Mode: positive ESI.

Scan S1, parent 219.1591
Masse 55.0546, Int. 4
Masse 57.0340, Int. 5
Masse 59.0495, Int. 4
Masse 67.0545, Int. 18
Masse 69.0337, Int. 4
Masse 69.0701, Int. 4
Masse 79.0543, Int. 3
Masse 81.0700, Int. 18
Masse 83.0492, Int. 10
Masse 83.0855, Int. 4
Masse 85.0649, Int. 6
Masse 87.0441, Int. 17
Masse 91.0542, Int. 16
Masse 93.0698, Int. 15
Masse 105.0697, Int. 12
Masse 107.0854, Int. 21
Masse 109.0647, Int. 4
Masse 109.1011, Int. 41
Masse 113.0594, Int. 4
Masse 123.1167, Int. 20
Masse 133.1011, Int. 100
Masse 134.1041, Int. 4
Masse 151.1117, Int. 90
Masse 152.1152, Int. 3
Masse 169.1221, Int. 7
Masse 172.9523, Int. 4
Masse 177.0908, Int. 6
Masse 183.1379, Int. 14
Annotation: Composition C11H23O4+; not identified further. RT 2.3 min.
Peaks: 183.1379 = C11H19O2+ loss of 2 H2O; 169.1221 = C10H17O2+ loss of CH6O2; 151.1117 = C10H15O+ loss of CH8O3; 133.1011 = C10H13+ loss of CH10O4; 123.1167 = C9H15+ loss of C2H8O4; 109.1011 = C8H13+ loss of C3H10O4; 107.0854 = C8H11+ loss of C3H12O4; 105.0697 = C8H9+ loss of C3H14O4; 93.0698 = C7H9+ loss of C4H14O4; 91.0542 = C7H7+ loss of C4H16O4; 87.0441 = C4H7O2+ loss of C7H16O2; 85.0649 = C5H9O+ loss of C6H14O3; 83.0855 = C6H11+ loss of C5H12O4; 83.0492 = C5H7O+ loss of C6H16O3; 81.0700 = C6H9+ loss of C5H14O4; 67.0545 = C5H7+ loss of C6H16O4; 59.0495 = C3H7O+ loss of C8H16O3; 57.0340 = C3H5O+ loss of C8H18O3

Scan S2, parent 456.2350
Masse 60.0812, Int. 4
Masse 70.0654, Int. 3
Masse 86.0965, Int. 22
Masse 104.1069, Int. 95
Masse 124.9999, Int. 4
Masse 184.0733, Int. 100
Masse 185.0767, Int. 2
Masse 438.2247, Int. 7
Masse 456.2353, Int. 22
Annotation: Likely formula C19H38NO9P ([M+H]+, ion C19H39NO9P+). Likely class: Glycerophospholipids. RT 2.4 min.
Peaks: 456.2353 = C19H39NO9P+ precursor; 438.2247 = C19H37NO8P+ loss of H2O; 184.0733 = C5H15NO4P+; 124.9999 = C2H6O4P+; 104.1069 = C5H14NO+; 86.0965 = C5H12N+
Ranked candidates for C19H38NO9P [M+H]+: 0.13 CCOC(=O)CCCCCCCC(=O)OCC(O)COP(=O)([O-])OCC[N+](C)(C)C (in silico); 0.87 none of these

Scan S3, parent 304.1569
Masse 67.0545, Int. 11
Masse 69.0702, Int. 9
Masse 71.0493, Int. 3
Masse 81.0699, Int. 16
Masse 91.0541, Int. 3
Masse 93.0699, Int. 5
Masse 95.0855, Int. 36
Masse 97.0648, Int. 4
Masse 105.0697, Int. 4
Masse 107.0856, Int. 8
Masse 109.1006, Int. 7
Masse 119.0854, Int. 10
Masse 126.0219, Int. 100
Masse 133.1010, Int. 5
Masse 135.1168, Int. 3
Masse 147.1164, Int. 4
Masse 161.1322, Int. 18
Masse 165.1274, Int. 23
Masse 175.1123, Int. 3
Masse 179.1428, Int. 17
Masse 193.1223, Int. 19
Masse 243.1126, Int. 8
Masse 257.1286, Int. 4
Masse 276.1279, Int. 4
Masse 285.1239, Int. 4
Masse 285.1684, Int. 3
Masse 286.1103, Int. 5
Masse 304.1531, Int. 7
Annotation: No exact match. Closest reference: FA 11:1 amide of taurine ([M+H]+ 292.1577), shifted by +12.0000 (+C). That gives C14H25NO4S ([M+H]+). The link is tentative. RT 2.4 min.
Peaks: 179.1428 = C12H19O+ loss of C2H7NO3S; 161.1322 = C12H17+ loss of C2H9NO4S; 135.1168 = C10H15+ loss of C4H11NO4S; 133.1010 = C10H13+ loss of C4H13NO4S; 126.0219 = C2H8NO3S+ loss of C12H18O; 119.0854 = C9H11+ loss of C5H15NO4S; 109.1006 = C8H13+ loss of C6H13NO4S; 107.0856 = C8H11+ loss of C6H15NO4S; 105.0697 = C8H9+ loss of C6H17NO4S; 97.0648 = C6H9O+; 95.0855 = C7H11+; 93.0699 = C7H9+; 91.0541 = C7H7+; 81.0699 = C6H9+; 71.0493 = C4H7O+; 69.0702 = C5H9+; 67.0545 = C5H7+

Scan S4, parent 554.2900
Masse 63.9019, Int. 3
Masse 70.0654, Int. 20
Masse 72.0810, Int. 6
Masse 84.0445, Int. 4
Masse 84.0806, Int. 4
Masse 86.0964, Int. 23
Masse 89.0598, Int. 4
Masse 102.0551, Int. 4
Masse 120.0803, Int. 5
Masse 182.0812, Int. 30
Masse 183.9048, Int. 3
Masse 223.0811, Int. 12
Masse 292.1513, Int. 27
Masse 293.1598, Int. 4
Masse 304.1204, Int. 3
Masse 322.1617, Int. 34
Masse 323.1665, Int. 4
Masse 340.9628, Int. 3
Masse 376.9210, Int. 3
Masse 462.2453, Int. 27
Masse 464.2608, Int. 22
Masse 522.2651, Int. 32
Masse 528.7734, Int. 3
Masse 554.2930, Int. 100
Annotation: Likely formula C26H45NO10 ([M+Na]+, ion C26H45NNaO10+). RT 2.4 min.
Peaks: 554.2930 = C26H45NNaO10+ precursor; 522.2651 = C25H41NNaO9+ loss of CH4O; 464.2608 = C23H39NNaO7+ loss of C3H6O3; 462.2453 = C23H37NNaO7+ loss of C3H8O3; 322.1617 = C15H25NNaO5+; 293.1598 = C13H25O7+; 292.1513 = C14H23NNaO4+; 223.0811 = C8H15O7+; 182.0812 = C9H12NO3+; 120.0803 = C8H10N+; 102.0551 = C4H8NO2+; 89.0598 = C4H9O2+; 86.0964 = C5H12N+; 84.0806 = C5H10N+; 84.0445 = C4H6NO+; 72.0810 = C4H10N+; 70.0654 = C4H8N+

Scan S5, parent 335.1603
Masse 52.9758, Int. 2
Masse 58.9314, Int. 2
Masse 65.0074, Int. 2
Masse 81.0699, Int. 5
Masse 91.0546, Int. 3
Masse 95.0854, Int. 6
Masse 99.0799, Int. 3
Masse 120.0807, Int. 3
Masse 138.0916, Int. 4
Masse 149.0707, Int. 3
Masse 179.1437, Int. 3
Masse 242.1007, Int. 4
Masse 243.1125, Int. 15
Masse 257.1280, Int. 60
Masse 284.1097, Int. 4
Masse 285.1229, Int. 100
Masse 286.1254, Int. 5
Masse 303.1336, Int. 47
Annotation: Likely formula C17H22N2O5 ([M+H]+, ion C17H23N2O5+). RT 2.6 min.
Peaks: 303.1336 = C16H19N2O4+ loss of CH4O; 285.1229 = C16H17N2O3+ loss of CH6O2; 257.1280 = C15H17N2O2+ loss of C2H6O3; 243.1125 = C14H15N2O2+ loss of C3H8O3; 95.0854 = C7H11+; 81.0699 = C6H9+

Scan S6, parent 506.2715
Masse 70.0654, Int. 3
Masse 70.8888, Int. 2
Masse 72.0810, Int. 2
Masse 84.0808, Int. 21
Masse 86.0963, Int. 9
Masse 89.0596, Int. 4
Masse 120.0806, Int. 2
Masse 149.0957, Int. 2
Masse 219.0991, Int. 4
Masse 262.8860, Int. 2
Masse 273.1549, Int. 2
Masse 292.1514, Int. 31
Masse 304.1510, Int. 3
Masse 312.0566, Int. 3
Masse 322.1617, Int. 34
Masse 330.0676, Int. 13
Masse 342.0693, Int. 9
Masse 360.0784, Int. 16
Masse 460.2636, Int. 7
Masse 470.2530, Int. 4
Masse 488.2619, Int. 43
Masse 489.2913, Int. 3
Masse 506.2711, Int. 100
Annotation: Likely formula C25H41NO8 ([M+Na]+, ion C25H41NNaO8+). RT 2.6 min.
Peaks: 506.2711 = C25H41NNaO8+ precursor; 488.2619 = C25H39NNaO7+ loss of H2O; 322.1617 = C15H25NNaO5+ loss of C10H16O3; 304.1510 = C15H23NNaO4+; 292.1514 = C14H23NNaO4+; 219.0991 = C11H16NaO3+; 120.0806 = C8H10N+; 89.0596 = C4H9O2+; 86.0963 = C5H12N+; 84.0808 = C5H10N+; 72.0810 = C4H10N+; 70.0654 = C4H8N+

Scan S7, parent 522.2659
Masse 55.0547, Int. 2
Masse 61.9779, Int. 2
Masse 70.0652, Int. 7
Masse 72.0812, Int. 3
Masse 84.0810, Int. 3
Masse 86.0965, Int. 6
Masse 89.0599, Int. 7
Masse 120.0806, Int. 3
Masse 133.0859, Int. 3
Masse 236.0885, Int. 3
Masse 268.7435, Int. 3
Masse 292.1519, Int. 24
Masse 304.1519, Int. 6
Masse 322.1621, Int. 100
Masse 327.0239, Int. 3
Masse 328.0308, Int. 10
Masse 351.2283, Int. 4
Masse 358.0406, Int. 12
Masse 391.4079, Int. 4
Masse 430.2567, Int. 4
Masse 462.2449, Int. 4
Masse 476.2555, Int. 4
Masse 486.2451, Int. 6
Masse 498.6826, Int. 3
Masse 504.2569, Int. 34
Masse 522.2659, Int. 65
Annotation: Likely formula C25H41NO9 ([M+Na]+, ion C25H41NNaO9+). RT 2.6 min.
Peaks: 522.2659 = C25H41NNaO9+ precursor; 504.2569 = C25H39NNaO8+ loss of H2O; 462.2449 = C23H37NNaO7+ loss of C2H4O2; 430.2567 = C23H37NNaO5+ loss of C2H4O4; 322.1621 = C15H25NNaO5+; 304.1519 = C15H23NNaO4+; 292.1519 = C14H23NNaO4+; 89.0599 = C4H9O2+; 86.0965 = C5H12N+; 70.0652 = C4H8N+

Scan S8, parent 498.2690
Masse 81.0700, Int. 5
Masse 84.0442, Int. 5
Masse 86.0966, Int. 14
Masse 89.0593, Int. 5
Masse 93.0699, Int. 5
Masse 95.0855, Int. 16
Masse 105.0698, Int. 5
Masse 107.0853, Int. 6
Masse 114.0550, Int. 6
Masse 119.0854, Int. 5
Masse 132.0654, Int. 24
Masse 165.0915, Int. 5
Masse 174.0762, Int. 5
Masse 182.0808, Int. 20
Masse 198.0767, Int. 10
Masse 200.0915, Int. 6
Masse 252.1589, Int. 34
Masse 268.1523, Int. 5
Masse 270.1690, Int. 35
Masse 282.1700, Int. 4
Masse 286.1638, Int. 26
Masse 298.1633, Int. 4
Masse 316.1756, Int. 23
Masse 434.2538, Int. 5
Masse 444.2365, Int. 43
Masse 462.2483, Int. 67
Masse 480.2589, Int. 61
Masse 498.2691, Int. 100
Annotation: Ion formula probably C25H40NO9+. RT 2.6 min.
Peaks: 498.2691 = C25H40NO9+ precursor; 480.2589 = C25H38NO8+ loss of H2O; 462.2483 = C25H36NO7+ loss of 2 H2O; 444.2365 = C25H34NO6+ loss of 3 H2O; 434.2538 = C24H36NO6+ loss of CH2O2 + H2O; 316.1756 = C15H26NO6+ loss of C10H14O3; 286.1638 = C14H24NO5+; 282.1700 = C15H24NO4+; 270.1690 = C14H24NO4+; 252.1589 = C14H22NO3+; 200.0915 = C9H14NO4+; 198.0767 = C9H12NO4+; 182.0808 = C9H12NO3+; 174.0762 = C7H12NO4+; 165.0915 = C10H13O2+; 132.0654 = C5H10NO3+; 119.0854 = C9H11+; 114.0550 = C5H8NO2+; 107.0853 = C8H11+; 105.0698 = C8H9+; 95.0855 = C7H11+; 93.0699 = C7H9+; 89.0593 = C4H9O2+; 86.0966 = C5H12N+; 84.0442 = C4H6NO+; 81.0700 = C6H9+

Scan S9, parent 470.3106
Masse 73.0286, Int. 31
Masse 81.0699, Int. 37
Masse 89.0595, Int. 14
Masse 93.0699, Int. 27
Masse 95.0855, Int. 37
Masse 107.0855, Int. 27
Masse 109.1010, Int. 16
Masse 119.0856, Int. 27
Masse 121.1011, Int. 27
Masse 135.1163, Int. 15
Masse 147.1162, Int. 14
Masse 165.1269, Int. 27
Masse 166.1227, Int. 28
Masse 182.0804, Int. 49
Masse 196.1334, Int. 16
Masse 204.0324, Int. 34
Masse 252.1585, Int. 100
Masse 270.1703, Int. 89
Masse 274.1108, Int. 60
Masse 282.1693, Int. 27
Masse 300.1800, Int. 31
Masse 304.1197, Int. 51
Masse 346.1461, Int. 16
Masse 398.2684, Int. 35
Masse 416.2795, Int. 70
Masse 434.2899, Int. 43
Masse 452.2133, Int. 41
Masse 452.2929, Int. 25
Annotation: Composition C25H44NO7+; not identified further. RT 2.6 min.
Peaks: 434.2899 = C25H40NO5+ loss of 2 H2O; 416.2795 = C25H38NO4+ loss of 3 H2O; 398.2684 = C25H36NO3+ loss of H8O4; 300.1800 = C15H26NO5+ loss of C10H18O2; 282.1693 = C15H24NO4+ loss of C10H20O3; 270.1703 = C14H24NO4+; 252.1585 = C14H22NO3+; 196.1334 = C11H18NO2+; 182.0804 = C9H12NO3+; 166.1227 = C10H16NO+; 165.1269 = C11H17O+; 147.1162 = C11H15+; 135.1163 = C10H15+; 121.1011 = C9H13+; 119.0856 = C9H11+; 109.1010 = C8H13+; 107.0855 = C8H11+; 95.0855 = C7H11+; 93.0699 = C7H9+; 81.0699 = C6H9+; 73.0286 = C3H5O2+

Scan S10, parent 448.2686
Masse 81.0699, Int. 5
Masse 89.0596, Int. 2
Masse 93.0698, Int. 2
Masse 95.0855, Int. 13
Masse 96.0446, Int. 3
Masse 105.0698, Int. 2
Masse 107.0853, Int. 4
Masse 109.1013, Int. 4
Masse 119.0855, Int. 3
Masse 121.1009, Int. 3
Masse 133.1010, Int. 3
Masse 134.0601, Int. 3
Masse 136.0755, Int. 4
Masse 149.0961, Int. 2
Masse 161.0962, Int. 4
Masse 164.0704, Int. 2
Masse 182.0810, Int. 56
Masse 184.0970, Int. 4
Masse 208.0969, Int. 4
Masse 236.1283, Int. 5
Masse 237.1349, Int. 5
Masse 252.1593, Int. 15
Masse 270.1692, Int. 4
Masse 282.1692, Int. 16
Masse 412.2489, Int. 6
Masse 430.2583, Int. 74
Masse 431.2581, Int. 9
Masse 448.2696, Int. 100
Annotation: Composition C25H38NO6+; not identified further. Likely class: Prenol lipids. RT 2.6 min.
Peaks: 448.2696 = C25H38NO6+ precursor; 430.2583 = C25H36NO5+ loss of H2O; 412.2489 = C25H34NO4+ loss of 2 H2O; 282.1692 = C15H24NO4+ loss of C10H14O2; 270.1692 = C14H24NO4+ loss of C11H14O2; 252.1593 = C14H22NO3+ loss of C11H16O3; 236.1283 = C13H18NO3+; 208.0969 = C11H14NO3+; 184.0970 = C9H14NO3+; 182.0810 = C9H12NO3+; 161.0962 = C11H13O+; 136.0755 = C8H10NO+; 134.0601 = C8H8NO+; 133.1010 = C10H13+; 119.0855 = C9H11+; 109.1013 = C8H13+; 107.0853 = C8H11+; 95.0855 = C7H11+; 81.0699 = C6H9+

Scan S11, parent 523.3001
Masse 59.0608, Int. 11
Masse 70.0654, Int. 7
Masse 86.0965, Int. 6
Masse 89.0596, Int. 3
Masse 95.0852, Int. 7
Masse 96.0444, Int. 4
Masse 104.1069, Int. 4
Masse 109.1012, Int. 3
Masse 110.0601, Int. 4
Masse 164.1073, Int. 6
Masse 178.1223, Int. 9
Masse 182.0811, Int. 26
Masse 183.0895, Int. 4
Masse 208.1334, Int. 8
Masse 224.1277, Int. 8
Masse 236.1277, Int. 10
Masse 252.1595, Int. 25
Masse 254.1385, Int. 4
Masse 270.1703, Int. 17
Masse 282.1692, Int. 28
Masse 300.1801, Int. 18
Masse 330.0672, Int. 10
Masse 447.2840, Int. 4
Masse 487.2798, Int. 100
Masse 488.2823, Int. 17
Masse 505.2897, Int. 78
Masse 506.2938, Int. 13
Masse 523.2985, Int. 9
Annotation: Ion formula probably C27H43N2O8+. RT 2.7 min.
Peaks: 523.2985 = C27H43N2O8+ precursor; 505.2897 = C27H41N2O7+ loss of H2O; 487.2798 = C27H39N2O6+ loss of 2 H2O; 300.1801 = C15H26NO5+; 282.1692 = C15H24NO4+; 270.1703 = C14H24NO4+; 252.1595 = C14H22NO3+; 236.1277 = C13H18NO3+; 224.1277 = C12H18NO3+; 208.1334 = C12H18NO2+; 182.0811 = C9H12NO3+; 178.1223 = C11H16NO+; 164.1073 = C10H14NO+; 110.0601 = C6H8NO+; 95.0852 = C7H11+; 86.0965 = C5H12N+; 70.0654 = C4H8N+; 59.0608 = C2H7N2+

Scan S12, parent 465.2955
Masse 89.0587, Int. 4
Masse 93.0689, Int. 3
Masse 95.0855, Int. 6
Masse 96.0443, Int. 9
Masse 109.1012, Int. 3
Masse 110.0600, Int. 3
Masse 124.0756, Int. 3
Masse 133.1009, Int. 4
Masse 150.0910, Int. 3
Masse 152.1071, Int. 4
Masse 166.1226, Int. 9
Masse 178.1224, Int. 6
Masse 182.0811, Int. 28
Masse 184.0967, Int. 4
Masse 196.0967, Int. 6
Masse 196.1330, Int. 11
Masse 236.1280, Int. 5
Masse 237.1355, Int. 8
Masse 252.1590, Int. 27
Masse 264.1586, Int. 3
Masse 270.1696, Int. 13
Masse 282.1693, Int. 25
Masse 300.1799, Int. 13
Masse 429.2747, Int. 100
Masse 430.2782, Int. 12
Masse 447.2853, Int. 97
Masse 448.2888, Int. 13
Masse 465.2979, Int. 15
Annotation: Composition C25H41N2O6+; not identified further. RT 2.7 min.
Peaks: 465.2979 = C25H41N2O6+ precursor; 447.2853 = C25H39N2O5+ loss of H2O; 429.2747 = C25H37N2O4+ loss of 2 H2O; 300.1799 = C15H26NO5+ loss of C10H15NO; 282.1693 = C15H24NO4+ loss of C10H17NO2; 270.1696 = C14H24NO4+ loss of C11H17NO2; 252.1590 = C14H22NO3+; 236.1280 = C13H18NO3+; 196.1330 = C11H18NO2+; 196.0967 = C10H14NO3+; 182.0811 = C9H12NO3+; 178.1224 = C11H16NO+; 166.1226 = C10H16NO+; 96.0443 = C5H6NO+; 95.0855 = C7H11+

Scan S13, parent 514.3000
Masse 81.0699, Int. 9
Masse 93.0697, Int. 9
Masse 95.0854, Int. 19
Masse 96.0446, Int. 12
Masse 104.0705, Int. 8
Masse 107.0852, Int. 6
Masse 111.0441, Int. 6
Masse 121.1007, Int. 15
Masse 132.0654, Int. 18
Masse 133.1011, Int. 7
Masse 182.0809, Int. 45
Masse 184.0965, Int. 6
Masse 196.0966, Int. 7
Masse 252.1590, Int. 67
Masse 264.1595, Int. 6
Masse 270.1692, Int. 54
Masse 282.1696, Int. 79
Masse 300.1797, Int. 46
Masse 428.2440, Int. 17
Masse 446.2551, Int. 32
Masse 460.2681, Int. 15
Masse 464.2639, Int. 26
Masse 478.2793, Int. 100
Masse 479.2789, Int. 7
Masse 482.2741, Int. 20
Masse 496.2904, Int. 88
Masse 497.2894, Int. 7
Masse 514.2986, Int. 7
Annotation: Composition C26H44NO9+; not identified further. RT 2.7 min.
Peaks: 514.2986 = C26H44NO9+ precursor; 496.2904 = C26H42NO8+ loss of H2O; 482.2741 = C25H40NO8+ loss of CH4O; 478.2793 = C26H40NO7+ loss of 2 H2O; 464.2639 = C25H38NO7+ loss of CH6O2; 460.2681 = C26H38NO6+ loss of 3 H2O; 446.2551 = C25H36NO6+ loss of CH8O3; 428.2440 = C25H34NO5+ loss of CH10O4; 300.1797 = C15H26NO5+; 282.1696 = C15H24NO4+; 270.1692 = C14H24NO4+; 264.1595 = C15H22NO3+; 252.1590 = C14H22NO3+; 196.0966 = C10H14NO3+; 184.0965 = C9H14NO3+; 182.0809 = C9H12NO3+; 133.1011 = C10H13+; 132.0654 = C5H10NO3+; 121.1007 = C9H13+; 111.0441 = C6H7O2+; 107.0852 = C8H11+; 104.0705 = C4H10NO2+; 96.0446 = C5H6NO+; 95.0854 = C7H11+; 93.0697 = C7H9+; 81.0699 = C6H9+

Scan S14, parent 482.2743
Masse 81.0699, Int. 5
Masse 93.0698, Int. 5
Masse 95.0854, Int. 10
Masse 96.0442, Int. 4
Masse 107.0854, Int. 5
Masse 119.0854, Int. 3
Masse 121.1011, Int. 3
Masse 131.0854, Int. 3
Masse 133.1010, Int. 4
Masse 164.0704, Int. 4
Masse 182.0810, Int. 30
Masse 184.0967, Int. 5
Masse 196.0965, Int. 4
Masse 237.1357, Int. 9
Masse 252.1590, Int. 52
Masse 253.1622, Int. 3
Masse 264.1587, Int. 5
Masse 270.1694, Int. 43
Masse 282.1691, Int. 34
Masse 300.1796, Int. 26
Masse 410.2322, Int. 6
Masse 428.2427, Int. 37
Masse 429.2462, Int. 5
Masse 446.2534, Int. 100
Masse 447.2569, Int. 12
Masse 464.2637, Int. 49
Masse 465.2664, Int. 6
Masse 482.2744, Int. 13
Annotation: Composition C25H40NO8+; not identified further. May be an in-source fragment of S13. RT 2.7 min.
Peaks: 482.2744 = C25H40NO8+ precursor; 464.2637 = C25H38NO7+ loss of H2O; 446.2534 = C25H36NO6+ loss of 2 H2O; 428.2427 = C25H34NO5+ loss of 3 H2O; 410.2322 = C25H32NO4+ loss of H8O4; 300.1796 = C15H26NO5+ loss of C10H14O3; 282.1691 = C15H24NO4+; 270.1694 = C14H24NO4+; 264.1587 = C15H22NO3+; 252.1590 = C14H22NO3+; 196.0965 = C10H14NO3+; 184.0967 = C9H14NO3+; 182.0810 = C9H12NO3+; 133.1010 = C10H13+; 107.0854 = C8H11+; 95.0854 = C7H11+; 93.0698 = C7H9+; 81.0699 = C6H9+

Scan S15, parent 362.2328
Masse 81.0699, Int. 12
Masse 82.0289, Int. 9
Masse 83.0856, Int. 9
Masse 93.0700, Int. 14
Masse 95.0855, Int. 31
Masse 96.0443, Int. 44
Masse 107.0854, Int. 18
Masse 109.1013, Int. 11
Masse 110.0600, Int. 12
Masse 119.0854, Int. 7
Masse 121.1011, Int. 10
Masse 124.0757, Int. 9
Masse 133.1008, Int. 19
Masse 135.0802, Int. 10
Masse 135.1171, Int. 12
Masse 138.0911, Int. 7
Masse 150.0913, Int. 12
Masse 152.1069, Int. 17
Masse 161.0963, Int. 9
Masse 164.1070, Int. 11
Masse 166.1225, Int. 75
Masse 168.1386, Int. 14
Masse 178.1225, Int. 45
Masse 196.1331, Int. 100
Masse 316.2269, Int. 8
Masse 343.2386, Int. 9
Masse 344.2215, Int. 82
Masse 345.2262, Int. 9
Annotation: Likely formula C21H31NO4 ([M+H]+, ion C21H32NO4+). RT 2.8 min.
Peaks: 344.2215 = C21H30NO3+ loss of H2O; 316.2269 = C20H30NO2+ loss of CH2O2; 196.1331 = C11H18NO2+ loss of C10H14O2; 178.1225 = C11H16NO+ loss of C10H16O3; 168.1386 = C10H18NO+ loss of C11H14O3; 166.1225 = C10H16NO+ loss of C11H16O3; 164.1070 = C10H14NO+ loss of C11H18O3; 161.0963 = C11H13O+; 152.1069 = C9H14NO+; 150.0913 = C9H12NO+; 138.0911 = C8H12NO+; 135.1171 = C10H15+; 135.0802 = C9H11O+; 133.1008 = C10H13+; 124.0757 = C7H10NO+; 121.1011 = C9H13+; 119.0854 = C9H11+; 110.0600 = C6H8NO+; 109.1013 = C8H13+; 107.0854 = C8H11+; 96.0443 = C5H6NO+; 95.0855 = C7H11+; 93.0700 = C7H9+; 83.0856 = C6H11+; 82.0289 = C4H4NO+; 81.0699 = C6H9+

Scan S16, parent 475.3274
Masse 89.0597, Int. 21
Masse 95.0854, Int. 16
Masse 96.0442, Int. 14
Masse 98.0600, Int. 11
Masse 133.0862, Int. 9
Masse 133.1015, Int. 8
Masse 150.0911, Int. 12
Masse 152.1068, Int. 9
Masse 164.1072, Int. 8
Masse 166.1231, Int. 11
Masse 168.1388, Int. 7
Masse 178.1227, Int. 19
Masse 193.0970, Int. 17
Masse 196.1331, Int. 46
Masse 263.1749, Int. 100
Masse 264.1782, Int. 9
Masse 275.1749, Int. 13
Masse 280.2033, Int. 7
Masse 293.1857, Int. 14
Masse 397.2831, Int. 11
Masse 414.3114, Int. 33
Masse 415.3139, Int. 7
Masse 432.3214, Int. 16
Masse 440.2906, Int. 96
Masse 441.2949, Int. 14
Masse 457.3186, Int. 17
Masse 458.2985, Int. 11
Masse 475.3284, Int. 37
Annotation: Composition C26H43N4O4+; not identified further. RT 2.8 min.
Peaks: 475.3284 = C26H43N4O4+ precursor; 457.3186 = C26H41N4O3+ loss of H2O; 440.2906 = C26H38N3O3+ loss of H2O + NH3; 432.3214 = C25H42N3O3+ loss of HNCO; 414.3114 = C25H40N3O2+ loss of CH3NO2; 397.2831 = C25H37N2O2+ loss of CH6N2O2; 293.1857 = C16H25N2O3+ loss of C10H18N2O; 275.1749 = C16H23N2O2+; 263.1749 = C15H23N2O2+; 196.1331 = C11H18NO2+; 193.0970 = C10H13N2O2+; 178.1227 = C11H16NO+; 168.1388 = C10H18NO+; 166.1231 = C10H16NO+; 164.1072 = C10H14NO+; 152.1068 = C9H14NO+; 150.0911 = C9H12NO+; 133.1015 = C10H13+; 98.0600 = C5H8NO+; 96.0442 = C5H6NO+; 95.0854 = C7H11+

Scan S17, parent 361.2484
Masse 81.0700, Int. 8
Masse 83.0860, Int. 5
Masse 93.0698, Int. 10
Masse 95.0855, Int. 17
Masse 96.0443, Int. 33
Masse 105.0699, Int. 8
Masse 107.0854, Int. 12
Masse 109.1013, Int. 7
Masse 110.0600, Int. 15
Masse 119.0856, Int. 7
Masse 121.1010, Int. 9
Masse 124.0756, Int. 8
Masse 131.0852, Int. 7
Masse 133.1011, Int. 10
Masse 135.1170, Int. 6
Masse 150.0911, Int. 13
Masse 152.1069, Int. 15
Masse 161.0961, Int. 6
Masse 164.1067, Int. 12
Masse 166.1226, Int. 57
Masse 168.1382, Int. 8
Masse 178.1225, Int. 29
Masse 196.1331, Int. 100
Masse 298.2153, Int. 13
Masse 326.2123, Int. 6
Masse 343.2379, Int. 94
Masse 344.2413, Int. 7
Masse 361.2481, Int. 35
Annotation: Likely formula C21H32N2O3 ([M+H]+, ion C21H33N2O3+). RT 2.8 min.
Peaks: 361.2481 = C21H33N2O3+ precursor; 343.2379 = C21H31N2O2+ loss of H2O; 326.2123 = C21H28NO2+ loss of H2O + NH3; 298.2153 = C20H28NO+ loss of CH5NO2; 196.1331 = C11H18NO2+ loss of C10H15NO; 178.1225 = C11H16NO+ loss of C10H17NO2; 168.1382 = C10H18NO+ loss of C11H15NO2; 166.1226 = C10H16NO+ loss of C11H17NO2; 164.1067 = C10H14NO+ loss of C11H19NO2; 161.0961 = C11H13O+; 152.1069 = C9H14NO+; 150.0911 = C9H12NO+; 135.1170 = C10H15+; 133.1011 = C10H13+; 131.0852 = C10H11+; 124.0756 = C7H10NO+; 121.1010 = C9H13+; 119.0856 = C9H11+; 110.0600 = C6H8NO+; 109.1013 = C8H13+; 107.0854 = C8H11+; 105.0699 = C8H9+; 96.0443 = C5H6NO+; 95.0855 = C7H11+; 93.0698 = C7H9+; 83.0860 = C6H11+; 81.0700 = C6H9+

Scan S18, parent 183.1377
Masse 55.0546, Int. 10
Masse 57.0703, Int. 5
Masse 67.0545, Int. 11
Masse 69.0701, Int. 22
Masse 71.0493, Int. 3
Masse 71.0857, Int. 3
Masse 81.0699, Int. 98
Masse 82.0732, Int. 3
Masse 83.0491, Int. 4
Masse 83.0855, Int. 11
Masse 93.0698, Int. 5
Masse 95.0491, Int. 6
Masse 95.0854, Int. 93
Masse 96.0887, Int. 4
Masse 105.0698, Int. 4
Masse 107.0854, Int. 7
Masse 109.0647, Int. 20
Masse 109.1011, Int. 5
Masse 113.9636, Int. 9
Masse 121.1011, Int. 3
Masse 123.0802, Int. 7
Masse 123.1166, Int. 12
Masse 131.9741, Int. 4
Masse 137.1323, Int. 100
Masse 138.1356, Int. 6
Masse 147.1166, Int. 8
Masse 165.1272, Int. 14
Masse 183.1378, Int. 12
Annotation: Level 3: related to FA 9:2, with +C2H4 (+28.0313 Da). So [M+H]+ of C11H18O2. Likely change: C2H4 more (chain two carbons longer, or two methyls). The scaffold is a hypothesis. RT 2.8 min.
Peaks: 183.1378 = C11H19O2+ precursor; 165.1272 = C11H17O+ loss of H2O; 147.1166 = C11H15+ loss of 2 H2O; 137.1323 = C10H17+ loss of CH2O2; 123.1166 = C9H15+ loss of C2H4O2; 123.0802 = C8H11O+ loss of C3H8O; 121.1011 = C9H13+ loss of C2H6O2; 109.1011 = C8H13+ loss of C3H6O2; 109.0647 = C7H9O+ loss of C4H10O; 107.0854 = C8H11+ loss of C3H8O2; 95.0854 = C7H11+ loss of C4H8O2; 95.0491 = C6H7O+ loss of C5H12O; 93.0698 = C7H9+ loss of C4H10O2; 83.0855 = C6H11+ loss of C5H8O2; 81.0699 = C6H9+ loss of C5H10O2; 71.0493 = C4H7O+ loss of C7H12O; 69.0701 = C5H9+ loss of C6H10O2; 67.0545 = C5H7+ loss of C6H12O2; 57.0703 = C4H9+ loss of C7H10O2; 55.0546 = C4H7+ loss of C7H12O2

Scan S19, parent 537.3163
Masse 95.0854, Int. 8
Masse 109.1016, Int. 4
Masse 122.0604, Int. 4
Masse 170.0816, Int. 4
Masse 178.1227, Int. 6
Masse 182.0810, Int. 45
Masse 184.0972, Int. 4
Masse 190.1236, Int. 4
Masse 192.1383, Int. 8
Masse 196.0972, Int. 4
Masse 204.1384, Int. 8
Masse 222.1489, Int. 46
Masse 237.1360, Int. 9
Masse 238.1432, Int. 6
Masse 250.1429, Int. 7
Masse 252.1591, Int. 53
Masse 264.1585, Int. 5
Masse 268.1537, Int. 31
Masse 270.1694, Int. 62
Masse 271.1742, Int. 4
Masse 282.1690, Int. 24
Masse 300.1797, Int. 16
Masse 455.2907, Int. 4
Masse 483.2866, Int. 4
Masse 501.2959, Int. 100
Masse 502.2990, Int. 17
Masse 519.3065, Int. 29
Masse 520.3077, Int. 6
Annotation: Formula only (level 4): ion C28H45N2O8+; adduct uncertain. RT 2.8 min.
Peaks: 519.3065 = C28H43N2O7+ loss of H2O; 501.2959 = C28H41N2O6+ loss of 2 H2O; 483.2866 = C28H39N2O5+ loss of 3 H2O; 300.1797 = C15H26NO5+; 282.1690 = C15H24NO4+; 270.1694 = C14H24NO4+; 268.1537 = C14H22NO4+; 264.1585 = C15H22NO3+; 252.1591 = C14H22NO3+; 250.1429 = C14H20NO3+; 238.1432 = C13H20NO3+; 222.1489 = C13H20NO2+; 204.1384 = C13H18NO+; 196.0972 = C10H14NO3+; 192.1383 = C12H18NO+; 190.1236 = C12H16NO+; 184.0972 = C9H14NO3+; 182.0810 = C9H12NO3+; 178.1227 = C11H16NO+; 95.0854 = C7H11+

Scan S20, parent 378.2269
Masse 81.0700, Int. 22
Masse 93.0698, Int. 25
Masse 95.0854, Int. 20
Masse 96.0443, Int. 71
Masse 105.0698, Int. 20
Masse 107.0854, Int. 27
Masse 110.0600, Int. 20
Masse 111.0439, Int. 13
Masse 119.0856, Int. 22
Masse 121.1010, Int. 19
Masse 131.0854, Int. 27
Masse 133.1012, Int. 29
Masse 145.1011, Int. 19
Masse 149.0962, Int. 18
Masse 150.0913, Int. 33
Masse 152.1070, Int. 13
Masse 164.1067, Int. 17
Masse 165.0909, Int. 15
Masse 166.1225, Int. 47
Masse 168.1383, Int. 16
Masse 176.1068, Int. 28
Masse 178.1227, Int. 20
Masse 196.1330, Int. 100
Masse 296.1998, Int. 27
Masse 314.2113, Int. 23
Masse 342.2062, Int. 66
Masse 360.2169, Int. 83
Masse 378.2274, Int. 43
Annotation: Composition C21H32NO5+; not identified further. RT 2.9 min.
Peaks: 378.2274 = C21H32NO5+ precursor; 360.2169 = C21H30NO4+ loss of H2O; 342.2062 = C21H28NO3+ loss of 2 H2O; 314.2113 = C20H28NO2+ loss of CH2O2 + H2O; 296.1998 = C20H26NO+ loss of CH6O4; 196.1330 = C11H18NO2+ loss of C10H14O3; 178.1227 = C11H16NO+; 176.1068 = C11H14NO+; 168.1383 = C10H18NO+; 166.1225 = C10H16NO+; 165.0909 = C10H13O2+; 164.1067 = C10H14NO+; 152.1070 = C9H14NO+; 150.0913 = C9H12NO+; 149.0962 = C10H13O+; 145.1011 = C11H13+; 133.1012 = C10H13+; 131.0854 = C10H11+; 121.1010 = C9H13+; 119.0856 = C9H11+; 111.0439 = C6H7O2+; 110.0600 = C6H8NO+; 107.0854 = C8H11+; 105.0698 = C8H9+; 96.0443 = C5H6NO+; 95.0854 = C7H11+; 93.0698 = C7H9+; 81.0700 = C6H9+

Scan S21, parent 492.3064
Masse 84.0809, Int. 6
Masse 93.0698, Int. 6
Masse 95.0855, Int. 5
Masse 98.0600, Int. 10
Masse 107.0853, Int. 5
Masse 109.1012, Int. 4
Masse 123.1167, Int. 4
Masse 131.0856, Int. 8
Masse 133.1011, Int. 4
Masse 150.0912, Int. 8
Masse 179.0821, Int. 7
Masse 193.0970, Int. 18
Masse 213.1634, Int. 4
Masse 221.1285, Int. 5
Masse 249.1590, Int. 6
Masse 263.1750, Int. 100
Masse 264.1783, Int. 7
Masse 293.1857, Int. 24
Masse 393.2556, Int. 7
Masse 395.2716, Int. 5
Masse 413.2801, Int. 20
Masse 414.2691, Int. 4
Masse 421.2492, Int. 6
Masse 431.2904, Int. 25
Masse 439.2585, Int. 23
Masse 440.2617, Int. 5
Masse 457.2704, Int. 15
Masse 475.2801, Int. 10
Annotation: Composition C26H42N3O6+; not identified further. RT 2.9 min.
Peaks: 475.2801 = C26H39N2O6+ loss of NH3; 457.2704 = C26H37N2O5+ loss of H2O + NH3; 439.2585 = C26H35N2O4+ loss of 2 H2O + NH3; 431.2904 = C25H39N2O4+ loss of CH3NO2; 421.2492 = C26H33N2O3+ loss of H9NO3; 413.2801 = C25H37N2O3+ loss of CH5NO3; 293.1857 = C16H25N2O3+ loss of C10H17NO3; 263.1750 = C15H23N2O2+; 249.1590 = C14H21N2O2+; 221.1285 = C12H17N2O2+; 213.1634 = C16H21+; 193.0970 = C10H13N2O2+; 179.0821 = C9H11N2O2+; 150.0912 = C9H12NO+; 133.1011 = C10H13+; 131.0856 = C10H11+; 109.1012 = C8H13+; 107.0853 = C8H11+; 98.0600 = C5H8NO+; 95.0855 = C7H11+; 93.0698 = C7H9+; 84.0809 = C5H10N+

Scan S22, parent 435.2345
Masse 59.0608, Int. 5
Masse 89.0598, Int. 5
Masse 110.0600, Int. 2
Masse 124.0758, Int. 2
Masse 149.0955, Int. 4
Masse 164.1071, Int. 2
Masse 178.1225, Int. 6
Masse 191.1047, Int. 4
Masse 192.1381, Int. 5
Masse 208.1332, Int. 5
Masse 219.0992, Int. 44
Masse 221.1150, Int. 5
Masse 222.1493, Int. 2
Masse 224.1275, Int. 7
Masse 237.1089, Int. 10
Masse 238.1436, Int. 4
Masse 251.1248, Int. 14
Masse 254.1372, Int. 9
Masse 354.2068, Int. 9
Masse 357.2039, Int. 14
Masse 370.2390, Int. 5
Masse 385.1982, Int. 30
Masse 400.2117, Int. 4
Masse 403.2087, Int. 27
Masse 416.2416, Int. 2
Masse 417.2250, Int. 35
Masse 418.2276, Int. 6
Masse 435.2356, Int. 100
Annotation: Likely formula C22H36O7 ([M+Na]+, ion C22H36NaO7+). RT 2.9 min.
Peaks: 435.2356 = C22H36NaO7+ precursor; 417.2250 = C22H34NaO6+ loss of H2O; 403.2087 = C21H32NaO6+ loss of CH4O; 357.2039 = C20H30NaO4+ loss of C2H6O3; 251.1248 = C12H20NaO4+ loss of C10H16O3; 237.1089 = C11H18NaO4+ loss of C11H18O3; 221.1150 = C11H18NaO3+; 219.0992 = C11H16NaO3+; 191.1047 = C10H16NaO2+; 149.0955 = C10H13O+; 89.0598 = C4H9O2+

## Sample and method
Source given for the study: environmental samples
Acquired on: Q Exactive
Preparation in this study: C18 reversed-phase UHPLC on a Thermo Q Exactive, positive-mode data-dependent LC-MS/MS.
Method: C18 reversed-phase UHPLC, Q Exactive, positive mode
Dataset: EMP 500 Metabolomics
